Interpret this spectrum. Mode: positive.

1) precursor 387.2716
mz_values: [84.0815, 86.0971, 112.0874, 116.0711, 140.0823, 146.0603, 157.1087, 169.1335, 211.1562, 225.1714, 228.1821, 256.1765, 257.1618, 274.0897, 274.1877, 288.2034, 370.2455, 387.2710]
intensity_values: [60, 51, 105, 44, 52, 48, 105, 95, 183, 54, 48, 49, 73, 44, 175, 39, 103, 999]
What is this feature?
Likely formula C17H34N6O4 ([M+H]+, ion C17H35N6O4+). tR 89 s.
Annotated peaks: m/z 84.0815 C5H10N+; m/z 86.0971 C5H12N+; m/z 112.0874 C5H10N3+; m/z 116.0711 C5H10NO2+; m/z 140.0823 C6H10N3O+; m/z 146.0603 C9H8NO+; m/z 157.1087 C6H13N4O+; m/z 169.1335 C9H17N2O+; m/z 211.1562 C10H19N4O+ loss of C7H16N2O3; m/z 225.1714 C11H21N4O+ loss of C6H14N2O3; m/z 228.1821 C10H22N5O+ loss of C7H13NO3; m/z 256.1765 C11H22N5O2+ loss of C6H13NO2; m/z 257.1618 C11H21N4O3+ loss of C6H14N2O; m/z 274.1877 C11H24N5O3+ loss of C6H11NO; m/z 288.2034 C12H26N5O3+ loss of C5H9NO; m/z 370.2455 C17H32N5O4+ loss of NH3; m/z 387.2710 C17H35N6O4+ precursor

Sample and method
Sample origin: Mus musculus
Acquired on: Q Exactive
Study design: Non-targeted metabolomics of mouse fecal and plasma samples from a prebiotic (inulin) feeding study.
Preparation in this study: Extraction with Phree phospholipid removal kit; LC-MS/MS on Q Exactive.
Extract: Phree phospholipid removal kit
Material: feces
Treatment: inulin prebiotic
Data set: Plasma and Fecal Samples
